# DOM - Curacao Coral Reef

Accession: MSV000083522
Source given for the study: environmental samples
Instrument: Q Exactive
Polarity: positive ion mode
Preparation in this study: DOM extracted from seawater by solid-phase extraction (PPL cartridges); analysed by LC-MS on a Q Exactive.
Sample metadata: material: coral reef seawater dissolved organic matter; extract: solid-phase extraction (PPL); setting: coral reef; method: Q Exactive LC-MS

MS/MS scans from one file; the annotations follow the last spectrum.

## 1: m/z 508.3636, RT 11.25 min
over 20%: 133.1012 [C10H13+]. 5 to 20%: 105.0700 [C8H9+] 135.1167 [C10H15+] 151.0965 [C6H15O4+] 95.0856 [C7H11+] 191.1794 [C14H23+] 109.1012 [C8H13+] 89.0597 121.1015 [C9H13+] 107.0857 [C8H11+]. up to 5%: 81.0700 [C6H9+] 416.3161 [C26H42NO3+ (loss of C3H8O3)] 93.0700 83.0856 334.2376 119.0853.
## 2: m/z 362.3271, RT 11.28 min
over 20%: 183.1745 [C12H23O+] 165.1640 [C12H21+] 109.1012 [C8H13+] 95.0855 [C7H11+] 97.1012 [C7H13+] 163.1117 [C11H15O+] 213.1850 119.0857 [C9H11+]. 5 to 20%: 81.0701 [C6H9+] 120.0893 208.2061 207.1612 344.2352 163.1331 [C8H19O3+] 83.0859 [C6H11+] 123.1165 [C9H15+] 91.0543 [C7H7+] 185.0773 82.9284 82.0020.
## 3: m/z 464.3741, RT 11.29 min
over 20%: 133.1012 [C10H13+]. 5 to 20%: 105.0700 [C8H9+] 135.1168 [C10H15+] 191.1795 [C14H23+]. up to 5%: 95.0857 121.1015.
## 4: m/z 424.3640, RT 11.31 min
over 20%: 103.0754 [C5H11O2+]. 5 to 20%: 89.0597 85.1014 [C6H13+] 147.1016 [C7H15O3+] 121.0862 [C5H13O3+] 87.0441 [C4H7O2+]. up to 5%: 208.2058 95.0856 133.0862 97.1012.
## 5: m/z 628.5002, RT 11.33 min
over 20%: 89.0598 [C4H9O2+] 133.0859 [C6H13O3+]. 5 to 20%: 177.1121 [C8H17O4+] 85.1013 [C6H13+] 117.0911 [C6H13O2+] 611.4730 [C32H67O10+ (loss of NH3)] 285.2789 [C18H37O2+] 83.0857 [C6H11+] 87.0443 [C4H7O2+]. up to 5%: 628.4996 [C32H70NO10+ (precursor)] 97.1012 [C7H13+] 95.0855 221.1382 [C10H21O5+] 329.3046 [C20H41O3+] 109.1012 147.1166 99.1167 [C7H15+] 210.1855.
## 6: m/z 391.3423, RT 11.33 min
over 20%: 85.1013 [C6H13+] 117.0910 [C6H13O2+]. 5 to 20%: 89.0598 99.1169 [C7H15+] 257.2475 [C16H33O2+]. up to 5%: 83.0857 [C6H11+] 199.2056 [C13H27O+] 350.2593 141.1636.
## 7: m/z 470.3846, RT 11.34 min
over 20%: 243.1958 [C14H27O3+] 95.0855 [C7H11+]. 5 to 20%: 81.0701 [C6H9+] 109.1012 [C8H13+] 210.1850 [C13H24NO+] 214.1804 [C12H24NO2+] 83.0858 [C6H11+] 133.1013 [C10H13+] 85.0651 [C5H9O+] 123.1170 [C9H15+] 161.1328 [C12H17+] 228.1960 [C13H26NO2+] 97.1013 [C7H13+] 263.2007 151.1483 [C11H19+] 121.1013 [C9H13+] 159.1016 [C8H15O3+] 158.1177 [C8H16NO2+] 105.0701 [C8H9+] 141.0911 [C8H13O2+] 233.1905 [C16H25O+] 225.1853 [C14H25O2+] 179.1434 [C12H19O+]. up to 5%: 123.0805 [C8H11O+] 135.1165 [C10H15+] 175.1484 [C13H19+] 107.0858 [C8H11+] 125.0963 [C8H13O+] 115.1117 [C7H15O+] 99.0806 [C6H11O+] 119.0858 [C9H11+] 147.1166 [C11H15+] 93.0700 [C7H9+] 151.1113 193.1583 127.1118.
## 8: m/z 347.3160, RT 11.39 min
over 20%: 89.0598 151.0966 [C6H15O4+]. 5 to 20%: 133.0860 85.1013 [C6H13+] 107.0704 [C4H11O3+].
## 9: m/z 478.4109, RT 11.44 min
over 20%: 363.3109 [C20H43O5+] 89.0598 195.1228 [C8H19O5+] 133.0860 87.0442 [C4H7O2+] 171.1379 [C10H19O2+]. 5 to 20%: 85.1013 [C6H13+] 111.1171 [C8H15+] 177.1125 95.0856 [C7H11+] 81.0700 [C6H9+] 147.1170 [C11H15+] 257.2479 [C16H33O2+] 109.1013 [C8H13+] 97.1013 [C7H13+] 151.0966 [C6H15O4+] 107.0704 [C4H11O3+] 133.1015 [C10H13+] 99.0804 [C6H11O+] 228.1961 [C13H26NO2+]. up to 5%: 121.1012 [C9H13+] 119.0854 [C9H11+] 135.1169 [C10H15+] 99.1169 [C7H15+] 107.0856 [C8H11+] 111.0807 [C7H11O+] 83.0858 [C6H11+] 93.0697 [C7H9+] 199.1684 137.0961 105.0702 159.1175 113.0600 115.1120 193.1580 175.1489.
## 10: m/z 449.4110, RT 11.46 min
over 20%: 168.1383 [C10H18NO+] 185.1651 [C10H21N2O+]. 5 to 20%: 81.0701 [C6H9+] 166.1227 [C10H16NO+] 149.0964 [C10H13O+] 95.0857 [C7H11+] 89.0598 107.0856 [C8H11+] 115.0751 [C6H11O2+] 121.1012 [C9H13+] 432.3831 [C28H50NO2+ (loss of NH3)] 167.1260 150.0995 109.1012 [C8H13+] 236.2084 200.1642 [C11H22NO2+] 147.1015 210.1862 [C13H24NO+] 83.0857 [C6H11+] 111.0442 [C6H7O2+] 148.1125 [C10H14N+] 93.0701 [C7H9+] 239.2119 [C14H27N2O+] 300.2246 109.0650 [C7H9O+] 85.0650 [C5H9O+] 97.0650 [C6H9O+] 123.1168 [C9H15+] 123.0804 [C8H11O+] 151.1118 [C10H15O+]. up to 5%: 85.1012 [C6H13+] 131.0850 [C10H11+] 111.1168 [C8H15+] 97.1012 [C7H13+] 317.2569 85.8672.
## 11: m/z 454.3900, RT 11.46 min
over 20%: 228.1958 [C13H26NO2+] 226.1800 [C13H24NO2+] 175.1479 [C13H19+] 95.0856 [C7H11+] 193.1587 [C13H21O+] 109.1011 [C8H13+] 326.2688 [C19H36NO3+] 81.0702 [C6H9+] 99.0805 [C6H11O+]. 5 to 20%: 211.1693 [C13H23O2+] 83.0857 [C6H11+] 389.3431 388.3586 [C26H46NO+ (loss of CH6O3)] 133.1010 [C10H13+] 97.1012 [C7H13+] 121.1011 [C9H13+] 107.0857 [C8H11+] 135.1169 [C10H15+] 180.1749 [C12H22N+] 163.1480 [C12H19+] 93.0700 [C7H9+] 116.1070 [C6H14NO+] 147.1168 [C11H15+] 111.1169 [C8H15+] 119.0856 [C9H11+] 210.1858 [C13H24NO+] 137.1325 [C10H17+] 105.0700 [C8H9+] 123.1169 [C9H15+] 159.1169 [C12H15+] 149.1330 [C11H17+] 229.1796 [C13H25O3+] 233.1905 [C16H25O+] 247.2056 [C17H27O+] 111.0806 [C7H11O+] 131.0856 [C10H11+].
## 12: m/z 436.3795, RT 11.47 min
over 20%: 172.1333 [C9H18NO2+] 154.1227 [C9H16NO+]. 5 to 20%: 131.1067 [C7H15O2+] 111.1169 [C8H15+] 115.1118 [C7H15O+] 109.1013 [C8H13+] 137.0962 [C9H13O+]. up to 5%: 173.1537 [C10H21O2+] 203.1641 119.0856 418.3683 95.0856 181.0858.

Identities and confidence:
1 (508.3636): Best ion formula, uncertain: C29H50NO6+.
2 (362.3271): C20H44NO4+; most likely C20H40O4 as [M+NH4]+. No structure assigned.
3 (464.3741): Best ion formula, uncertain: C28H50NO4+.
4 (424.3640): C22H50NO6+; most likely C22H46O6 as [M+NH4]+. No structure assigned. Likely class: Organooxygen compounds.
5 (628.5002): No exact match. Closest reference: Polidocanol, CCCCCCCCCCCCOCCOCCOCCOCCOCCOCCOCCOCCOCCO ([M+NH4]+ 600.4681), shifted by +28.0313 (+C2H4). Formula C32H66O10, [M+NH4]+. Probably C2H4 more (chain two carbons longer, or two methyls); the site is not known. The formula is firmer than the structure.
6 (391.3423): Composition C22H47O5+; not identified further. Likely class: Organooxygen compounds.
7 (470.3846): Best ion formula, uncertain: C27H52NO5+.
8 (347.3160): Composition C20H43O4+; not identified further. Likely class: Organooxygen compounds.
9 (478.4109): C26H56NO6+; most likely C26H52O6 as [M+NH4]+. No structure assigned.
10 (449.4110): Formula C28H52N2O2 ([M+H]+), rings plus double bonds: 4. No structure assigned.
11 (454.3900): Best ion formula, uncertain: C27H52NO4+.
12 (436.3795): C27H50NO3+; most likely C27H49NO3 as [M+H]+. No structure assigned.
